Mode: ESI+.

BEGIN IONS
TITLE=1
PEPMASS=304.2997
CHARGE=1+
304.300 86 C21H38N+ (precursor)
226.893 4
218.854 8
212.238 37 C14H30N+ (C7H8 lost)
91.055 100 C7H7+
58.066 31 C3H8N+
END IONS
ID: Benzododecinium, CCCCCCCCCCCC[N+](C)(C)Cc1ccccc1 or a close isomer (C21H38N, [M]+). Observed at 8.9 min.
Structure candidates for C21H38N [M]+, most likely first: 0.97 Benzododecinium, CCCCCCCCCCCC[N+](C)(C)Cc1ccccc1 | 0.03 other

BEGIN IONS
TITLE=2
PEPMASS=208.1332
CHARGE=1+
208.133 100 C12H18NO2+ (precursor)
203.938 5
180.102 57 C10H14NO2+ (C2H4 lost)
179.094 30 C10H13NO2+•
166.123 7 C10H16NO+ (C2H2O lost)
164.071 21 C9H10NO2+ (C3H8 lost)
162.091 4 C10H12NO+ (C2H6O lost)
138.091 36 C8H12NO+ (C4H6O lost)
END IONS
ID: Ion formula C12H18NO2+; adduct and structure open. Observed at 9.0 min.

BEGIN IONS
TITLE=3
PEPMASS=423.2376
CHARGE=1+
423.235 5 C23H35O7+ (precursor)
217.086 13 C13H13O3+
173.060 100 C11H9O2+
145.065 36 C10H9O+
133.086 7 C6H13O3+
117.070 32 C9H9+
115.054 5 C9H7+
89.060 23 C4H9O2+
85.064 3
82.118 3
74.097 4
57.071 4
END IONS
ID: Tentative composition C23H35O7+. Observed at 9.0 min.

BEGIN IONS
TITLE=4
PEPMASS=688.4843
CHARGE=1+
610.867 2
389.086 2
351.837 2
215.801 2
131.070 58 C6H11O3+
117.091 10 C6H13O2+
117.054 5 C5H9O3+
103.076 14 C5H11O2+
89.060 5 C4H9O2+
73.066 4 C4H9O+
73.029 4
59.050 100 C3H7O+
57.034 6 C3H5O+
END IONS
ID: Ion C33H70NO13+, likely [M+NH4]+ of C33H66O13; structure open. Observed at 9.0 min.
Structure candidates for C33H66O13 [M+NH4]+, most likely first: 0.10 CC(O)COC(C)COC(C)COC(C)COC(C)COC(C)COC(C)COC(C)COC(C)COC(C)COC(C)C(=O)O (in silico) | 0.08 CC(O)COC(C)COC(C)COC(C)COC(C)COC(C)COC(C)COC(C)COC(C)COC(C)COCCC(=O)O | 0.82 other

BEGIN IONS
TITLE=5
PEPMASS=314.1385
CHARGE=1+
314.138 68 C18H20NO4+ (precursor)
296.129 17 C18H18NO3+ (H2O lost)
286.108 15 C16H16NO4+ (C2H4 lost)
285.100 10
268.097 100 C16H14NO3+ (C2H6O lost)
268.064 4
267.088 7
266.081 4 C16H12NO3+ (C2H8O lost)
252.066 2 C15H10NO3+ (C3H10O lost)
250.086 7 C16H12NO2+ (C2H8O2 lost)
240.102 20 C15H14NO2+ (C3H6O2 lost)
239.094 3
224.070 2 C14H10NO2+ (C4H10O2 lost)
223.920 2
166.123 12 C10H16NO+ (C8H4O3 lost)
149.023 33 C8H5O3+ (C10H15NO lost)
138.091 40 C8H12NO+ (C10H8O3 lost)
110.061 3 C6H8NO+
END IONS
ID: [M+H]+ of C18H19NO4. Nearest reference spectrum 2-[4-(Diethylamino)-2-hydroxybenzoyl]benzoic acid, CCN(CC)c1ccc(C(=O)c2ccccc2C(=O)O)c(O)c1; the fit is partial, so an isomer is as likely. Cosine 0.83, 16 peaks. Observed at 9.1 min.

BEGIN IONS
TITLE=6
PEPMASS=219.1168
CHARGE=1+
219.117 100 C17H15+ (precursor)
204.093 76 C16H12+•
203.143 11
203.085 6 C16H11+ (CH4 lost)
201.165 3
191.086 12 C15H11+ (C2H4 lost)
178.078 7
173.133 3
161.133 3
141.071 4 C11H9+ (C6H6 lost)
121.102 3
119.086 5 C9H11+ (C8H4 lost)
91.055 7 C7H7+ (C10H8 lost)
82.945 6
END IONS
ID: Ion formula C17H15+; adduct and structure open. Observed at 9.1 min.

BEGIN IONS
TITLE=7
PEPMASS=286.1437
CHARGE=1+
286.144 34 C17H20NO3+ (precursor)
210.958 5
201.055 100 C12H9O3+ (C5H11N lost)
171.044 9 C11H7O2+ (C6H13NO lost)
143.049 8 C10H7O+ (C7H13NO2 lost)
135.044 21 C8H7O2+ (C9H13NO lost)
116.020 5
105.873 5
84.905 4
END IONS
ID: Ion formula C17H20NO3+; adduct and structure open. Observed at 9.1 min.

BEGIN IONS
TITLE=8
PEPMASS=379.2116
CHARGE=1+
217.086 13 C13H13O3+ (C8H18O3 lost)
207.159 2
173.060 100 C11H9O2+
151.097 3
145.065 34 C10H9O+
133.086 3
131.049 2
129.070 3
117.070 32 C9H9+
115.055 4
103.055 3
89.060 9
END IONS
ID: Ion C21H31O6+, likely [M+H]+ of C21H30O6; structure open. Observed at 9.1 min.

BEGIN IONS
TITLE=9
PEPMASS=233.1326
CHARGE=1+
233.133 48 C18H17+ (precursor)
218.233 3
218.110 12 C17H14+•
205.101 19 C16H13+ (C2H4 lost)
204.093 5
191.085 6 C15H11+ (C3H6 lost)
159.116 3
155.086 24 C12H11+ (C6H6 lost)
151.075 28
147.116 3
129.070 6 C10H9+ (C8H8 lost)
121.101 3
117.070 4 C9H9+ (C9H8 lost)
105.070 26 C8H9+ (C10H8 lost)
97.914 2
91.055 100 C7H7+ (C11H10 lost)
END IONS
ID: Ion formula C18H17+; adduct and structure open. Observed at 9.1 min.

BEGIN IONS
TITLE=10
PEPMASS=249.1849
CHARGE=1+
249.185 69 C16H25O2+ (precursor)
231.175 18 C16H23O+ (H2O lost)
207.175 17 C14H23O+ (C2H2O lost)
193.122 16 C12H17O2+ (C4H8 lost)
189.164 23 C14H21+ (C2H4O2 lost)
189.128 15 C13H17O+ (C3H8O lost)
187.149 13 C14H19+ (C2H6O2 lost)
175.148 100 C13H19+ (C3H6O2 lost)
173.131 12
167.106 15 C10H15O2+ (C6H10 lost)
147.117 24 C11H15+ (C5H10O2 lost)
133.101 44 C10H13+ (C6H12O2 lost)
123.117 14 C9H15+ (C7H10O2 lost)
121.101 19 C9H13+ (C7H12O2 lost)
119.086 35 C9H11+ (C7H14O2 lost)
81.070 11 C6H9+ (C10H16O2 lost)
69.071 16 C5H9+ (C11H16O2 lost)
59.050 24 C3H7O+ (C13H18O lost)
END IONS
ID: Ion formula C16H25O2+; adduct and structure open. Observed at 9.2 min.

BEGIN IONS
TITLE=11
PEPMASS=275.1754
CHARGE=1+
219.938 3
182.117 43 C10H16NO2+ (C6H7N lost)
174.055 20 C10H8NO2+ (C6H15N lost)
146.060 2
102.128 5 C6H16N+ (C10H7NO2 lost)
98.024 100 C4H4NO2+ (C12H19N lost)
85.102 30 C6H13+ (C10H10N2O2 lost)
57.071 5 C4H9+
END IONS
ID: Ion C16H23N2O2+, likely [M+H]+ of C16H22N2O2; structure open. Observed at 9.2 min.

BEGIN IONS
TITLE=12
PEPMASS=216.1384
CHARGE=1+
216.138 32 C14H18NO+ (precursor)
173.133 16 C13H17+ (HNCO lost)
145.101 10 C11H13+ (C3H5NO lost)
133.065 100 C9H9O+ (C5H9N lost)
131.086 3
128.071 8
119.086 2
110.060 7 C6H8NO+ (C8H10 lost)
100.076 5 C5H10NO+ (C9H8 lost)
82.066 13 C5H8N+ (C9H10O lost)
55.055 3
END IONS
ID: Ion C14H18NO+, likely [M+H]+ of C14H17NO; structure open. Observed at 9.2 min.

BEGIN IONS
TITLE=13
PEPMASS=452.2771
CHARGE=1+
330.321 5
311.258 100 C19H35O3+ (C2H8NO4P lost)
135.117 7 C10H15+
123.116 5 C9H15+
121.101 12 C9H13+
111.117 4 C8H15+
109.101 6 C8H13+
97.101 11 C7H13+
95.086 14 C7H11+
93.070 6 C7H9+
83.086 20 C6H11+
81.070 16 C6H9+
74.097 9 C4H12N+
69.070 22 C5H9+
67.055 11 C5H7+
57.071 8 C4H9+
57.034 11 C3H5O+
55.055 8 C4H7+
END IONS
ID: Lipid: LPE 16:1 (C21H42NO7P, [M+H]+). Observed at 9.3 min.

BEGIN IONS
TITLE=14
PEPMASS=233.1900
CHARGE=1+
233.191 46 C16H25O+ (precursor)
215.178 13
191.143 100 C13H19O+ (C3H6 lost)
189.164 10 C14H21+ (C2H4O lost)
177.127 27 C12H17O+ (C4H8 lost)
175.148 12 C13H19+ (C3H6O lost)
173.132 10 C13H17+ (C3H8O lost)
159.117 10 C12H15+ (C4H10O lost)
151.075 39
133.102 11 C10H13+ (C6H12O lost)
121.101 16 C9H13+ (C7H12O lost)
119.086 46 C9H11+ (C7H14O lost)
113.096 42 C7H13O+ (C9H12 lost)
109.101 19 C8H13+ (C8H12O lost)
105.070 15 C8H9+ (C8H16O lost)
95.086 32 C7H11+ (C9H14O lost)
95.050 9 C6H7O+ (C10H18 lost)
59.050 17 C3H7O+ (C13H18 lost)
END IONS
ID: Ion formula C16H25O+; adduct and structure open. Observed at 9.3 min.

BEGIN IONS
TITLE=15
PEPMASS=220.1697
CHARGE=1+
220.170 92 C14H22NO+ (precursor)
205.159 9
194.917 6
122.097 100 C8H12N+ (C6H10O lost)
71.086 34 C5H11+ (C9H11NO lost)
END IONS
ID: Ion C14H22NO+, likely [M+H]+ of C14H21NO; structure open. Observed at 9.3 min.
Structure candidates for C14H21NO [M+H]+, most likely first: 0.08 N-(3,5-dimethylphenyl)-2-ethylbutanamide, CCC(CC)C(=O)Nc1cc(C)cc(C)c1 | 0.04 N-(2,6-dimethylphenyl)-2,3-dimethylbutanamide, Cc1cccc(C)c1NC(=O)C(C)C(C)C | 0.88 other

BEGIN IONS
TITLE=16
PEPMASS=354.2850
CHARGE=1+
303.336 5
291.922 4
280.171 4
217.027 4
103.076 100 C5H11O2+
101.097 4 C6H13O+
87.044 16 C4H7O2+
59.050 40 C3H7O+
57.071 4 C4H9+
50.948 4
END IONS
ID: Ion C17H40NO6+, likely [M+NH4]+ of C17H36O6; structure open. Observed at 9.4 min.
Structure candidates for C17H36O6 [M+NH4]+, most likely first: 0.42 CCCCOCCOCCOCOCCOCCOCCCC | 0.58 other

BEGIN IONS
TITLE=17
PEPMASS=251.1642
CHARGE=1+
251.164 67 C15H23O3+ (precursor)
233.154 2 C15H21O2+ (H2O lost)
216.053 3
215.045 5
195.102 85 C11H15O3+ (C4H8 lost)
195.081 3
145.063 3
139.039 19 C7H7O3+ (C8H16 lost)
117.070 3
95.086 2
59.050 2
57.071 100 C4H9+ (C11H14O3 lost)
END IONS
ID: C15H22O3, seen as [M+H]+. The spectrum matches 3,5-Di-Tert-Butyl-4-Hydroxybenzoic Acid, CC(C)(C)c1cc(C(=O)O)cc(C(C)(C)C)c1O (MSI level 2). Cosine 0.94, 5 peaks. Observed at 9.4 min.

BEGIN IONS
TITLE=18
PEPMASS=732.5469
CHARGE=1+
303.330 4
175.133 4 C9H19O3+
117.091 21 C6H13O2+
115.076 5 C6H11O2+
99.081 3
89.060 2
87.044 2
59.050 100 C3H7O+
57.034 11 C3H5O+
END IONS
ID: C36H74O13, seen as [M+NH4]+; assigned to PPG (12), CC(O)COC(C)COC(C)COC(C)COC(C)COC(C)COC(C)COC(C)COC(C)COC(C)COC(C)COC(C)CO. Observed at 9.4 min.
Structure candidates for C36H74O13 [M+NH4]+, most likely first: 0.94 PPG (12), CC(O)COC(C)COC(C)COC(C)COC(C)COC(C)COC(C)COC(C)COC(C)COC(C)COC(C)COC(C)CO | 0.06 other

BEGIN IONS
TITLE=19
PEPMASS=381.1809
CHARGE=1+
250.086 8 C16H12NO2+ (C6H13NO2 lost)
232.075 100 C16H10NO+ (C6H15NO3 lost)
216.910 5
204.080 11
147.883 4
115.075 12 C6H11O2+
105.034 15 C7H5O+
73.065 4 C4H9O+
69.070 6 C5H9+
END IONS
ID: Ion C22H25N2O4+, likely [M+NH4]+ of C22H21NO4; structure open. Likely class: Benzene and substituted derivatives. Observed at 9.5 min.
Structure candidates for C22H21NO4 [M+NH4]+, most likely first: 0.35 CCC(COC(=O)C(C#N)=C(c1ccccc1)c1ccccc1)CC(=O)O | 0.13 N#CC(C(=O)OCCCCCC(=O)O)=C(c1ccccc1)c1ccccc1 (in silico) | 0.52 other

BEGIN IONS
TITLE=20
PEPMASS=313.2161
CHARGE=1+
313.219 13 C21H29O2+ (precursor)
267.211 100 C20H27+ (CH2O2 lost)
225.164 73 C17H21+ (C4H8O2 lost)
217.780 11
211.148 93 C16H19+ (C5H10O2 lost)
197.133 22 C15H17+ (C6H12O2 lost)
187.148 13 C14H19+ (C7H10O2 lost)
185.132 18 C14H17+ (C7H12O2 lost)
183.117 21 C14H15+ (C7H14O2 lost)
173.132 29 C13H17+ (C8H12O2 lost)
171.117 29 C13H15+ (C8H14O2 lost)
169.101 62 C13H13+ (C8H16O2 lost)
157.101 19 C12H13+ (C9H16O2 lost)
147.117 97 C11H15+ (C10H14O2 lost)
131.086 12 C10H11+ (C11H18O2 lost)
115.076 30 C6H11O2+ (C15H18 lost)
95.086 21 C7H11+
69.071 22 C5H9+
END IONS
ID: Ion formula C21H29O2+; adduct and structure open. Likely class: Prenol lipids. Observed at 9.5 min.

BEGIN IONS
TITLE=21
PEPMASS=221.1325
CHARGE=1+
221.132 4 C17H17+ (precursor)
206.110 3
188.194 3
175.147 3
143.085 13 C11H11+ (C6H6 lost)
133.101 4
129.070 3
109.101 4
105.070 13 C8H9+ (C9H8 lost)
95.086 4 C7H11+ (C10H6 lost)
91.054 100 C7H7+ (C10H10 lost)
90.977 4
73.047 14
71.900 2
61.011 3
END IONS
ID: Ion formula C17H17+; adduct and structure open. Observed at 9.5 min.

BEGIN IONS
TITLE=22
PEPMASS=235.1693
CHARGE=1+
235.169 76 C15H23O2+ (precursor)
217.160 4 C15H21O+ (H2O lost)
189.164 5 C14H21+ (CH2O2 lost)
179.107 100 C11H15O2+ (C4H8 lost)
151.113 3
137.096 7 C9H13O+ (C6H10O lost)
121.101 16 C9H13+ (C6H10O2 lost)
119.086 8 C9H11+ (C6H12O2 lost)
109.101 7 C8H13+ (C7H10O2 lost)
107.086 7 C8H11+ (C7H12O2 lost)
105.069 4 C8H9+ (C7H14O2 lost)
95.086 5 C7H11+ (C8H12O2 lost)
85.029 5 C4H5O2+ (C11H18 lost)
83.917 3
83.086 4
73.029 5 C3H5O2+ (C12H18 lost)
57.071 11 C4H9+ (C11H14O2 lost)
END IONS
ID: Ion formula C15H23O2+; adduct and structure open. Likely class: Prenol lipids. Observed at 9.5 min.

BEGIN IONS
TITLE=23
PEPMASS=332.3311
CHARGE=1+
332.331 97 C23H42N+ (precursor)
303.335 5
293.088 4
288.212 4
240.269 37 C16H34N+ (C7H8 lost)
91.055 100 C7H7+
58.066 40 C3H8N+
END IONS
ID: Benzyl-dimethyl-tetradecylammonium, CCCCCCCCCCCCCC[N+](C)(C)Cc1ccccc1 or a close isomer (C23H42N, [M]+). Observed at 9.5 min.
Structure candidates for C23H42N [M]+, most likely first: 0.96 Benzyl-dimethyl-tetradecylammonium, CCCCCCCCCCCCCC[N+](C)(C)Cc1ccccc1 | 0.04 other

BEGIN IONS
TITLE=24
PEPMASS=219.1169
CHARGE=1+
219.117 100 C17H15+ (precursor)
217.101 2
204.116 3
204.093 71 C16H12+•
203.144 3
203.086 4 C16H11+ (CH4 lost)
201.163 2
191.086 7 C15H11+ (C2H4 lost)
178.078 3
173.132 2
161.132 3
159.117 2
145.101 2
141.070 2
121.101 2
119.085 3
91.055 4 C7H7+ (C10H8 lost)
82.945 7
END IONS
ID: Ion formula C17H15+; adduct and structure open. Observed at 9.6 min.

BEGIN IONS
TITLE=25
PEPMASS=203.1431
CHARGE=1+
203.143 100 C14H19O+ (precursor)
185.132 34 C14H17+ (H2O lost)
175.148 16 C13H19+ (CO lost)
170.109 22 C13H14+•
161.096 17 C11H13O+ (C3H6 lost)
159.117 44 C12H15+ (C2H4O lost)
157.101 56 C12H13+ (C2H6O lost)
145.101 30 C11H13+ (C3H6O lost)
143.086 27 C11H11+ (C3H8O lost)
133.101 18 C10H13+ (C4H6O lost)
131.085 18 C10H11+ (C4H8O lost)
119.086 35 C9H11+ (C5H8O lost)
107.086 19 C8H11+ (C6H8O lost)
105.070 27 C8H9+ (C6H10O lost)
97.065 18 C6H9O+ (C8H10 lost)
95.049 30 C6H7O+ (C8H12 lost)
81.070 17 C6H9+ (C8H10O lost)
69.070 64 C5H9+ (C9H10O lost)
END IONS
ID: Ion formula C14H19O+; adduct and structure open. Observed at 9.6 min.

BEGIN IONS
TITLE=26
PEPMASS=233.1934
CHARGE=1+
233.191 8 C13H29OS+ (precursor)
187.149 3
159.080 7
151.075 6
121.101 3
93.070 5
85.102 34 C6H13+ (C7H16OS lost)
81.070 3
71.086 67 C5H11+ (C8H18OS lost)
69.070 3
65.006 4 CH5OS+ (C12H24 lost)
57.071 100 C4H9+ (C9H20OS lost)
END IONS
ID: Ion C13H29OS+, likely [M+H]+ of C13H28OS; structure open. Observed at 9.7 min.
Structure candidates for C13H28OS [M+H]+, most likely first: 0.47 1-methylsulfinyldodecane, CCCCCCCCCCCCS(C)=O | 0.53 other

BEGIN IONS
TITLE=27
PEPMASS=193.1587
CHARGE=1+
193.159 83 C13H21O+ (precursor)
175.148 9 C13H19+ (H2O lost)
137.096 100 C9H13O+ (C4H8 lost)
135.117 16 C10H15+ (C3H6O lost)
133.101 10 C10H13+ (C3H8O lost)
123.081 9 C8H11O+ (C5H10 lost)
119.086 17 C9H11+ (C4H10O lost)
109.102 39 C8H13+ (C5H8O lost)
109.065 7 C7H9O+ (C6H12 lost)
107.086 24 C8H11+ (C5H10O lost)
105.070 7 C8H9+ (C5H12O lost)
95.086 27 C7H11+ (C6H10O lost)
93.070 14 C7H9+ (C6H12O lost)
83.086 12 C6H11+ (C7H10O lost)
81.070 9 C6H9+ (C7H12O lost)
69.070 14 C5H9+ (C8H12O lost)
67.055 11 C5H7+ (C8H14O lost)
57.071 11 C4H9+ (C9H12O lost)
END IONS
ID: Ion C13H21O+, likely [M+H]+ of C13H20O; structure open. Observed at 9.8 min.
Structure candidates for C13H20O [M+H]+, most likely first: 0.29 beta-ionone, CC(=O)C=CC1=C(C)CCCC1(C)C | 0.04 2-methyl-3-(2,6,6-trimethylcyclohex-2-en-1-yl)prop-2-enal, CC(C=O)=CC1C(C)=CCCC1(C)C | 0.04 3a,6-dimethyl-6a-propan-2-yl-3,4-dihydro-1H-pentalen-2-one, CC1=CCC2(C)CC(=O)CC12C(C)C | 0.03 CC(C)=C1CCC2(C)CC(=O)CC12C | 0.60 other

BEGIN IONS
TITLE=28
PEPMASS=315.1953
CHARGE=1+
315.195 30 C20H27O3+ (precursor)
269.190 6 C19H25O+ (CH2O2 lost)
227.143 7 C16H19O+ (C4H8O2 lost)
213.127 7 C15H17O+ (C5H10O2 lost)
209.133 3 C16H17+ (C4H10O3 lost)
199.112 11 C14H15O+ (C6H12O2 lost)
187.112 100 C13H15O+ (C7H12O2 lost)
173.096 2 C12H13O+ (C8H14O2 lost)
171.080 4 C12H11O+ (C8H16O2 lost)
157.065 2
147.080 5 C10H11O+ (C10H16O2 lost)
145.065 5 C10H9O+ (C10H18O2 lost)
131.086 4 C10H11+ (C10H16O3 lost)
END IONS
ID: Putatively 1,4a-dimethyl-9-oxo-7-propan-2-yl-3,4,10,10a-tetrahydro-2H-phenanthrene-1-carboxylic acid (C20H26O3, [M+H]+): c1(C(C)C)ccc2c(c1)C(=O)CC1C(C)(C(=O)O)CCCC21C. Observed at 9.8 min.

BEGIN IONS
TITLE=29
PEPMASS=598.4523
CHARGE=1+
454.073 7
197.764 6
157.122 20 C9H17O2+
117.090 7
115.075 9 C6H11O2+
99.081 23 C6H11O+
81.070 6 C6H9+
74.097 14
59.050 23 C3H7O+
57.034 100 C3H5O+
END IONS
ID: Ion C30H64NO10+, likely [M+NH4]+ of C30H60O10; structure open. Observed at 9.8 min.
Structure candidates for C30H60O10 [M+NH4]+, most likely first: 0.18 C=CCOCC(C)OCC(C)OCC(C)OCC(C)OCC(C)OCC(C)OCC(C)OCC(C)OCC(C)O (in silico) | 0.05 C=CCOC(C)COC(C)COC(C)COC(C)COC(C)COC(C)COC(C)COC(C)COC(C)CO (in silico) | 0.77 other

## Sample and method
Source given for the study: environmental samples
Instrument: Q Exactive HF
Preparation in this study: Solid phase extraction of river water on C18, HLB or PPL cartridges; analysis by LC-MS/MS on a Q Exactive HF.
Material: river water dissolved organic matter
Extract: HLB solid phase extraction
Title: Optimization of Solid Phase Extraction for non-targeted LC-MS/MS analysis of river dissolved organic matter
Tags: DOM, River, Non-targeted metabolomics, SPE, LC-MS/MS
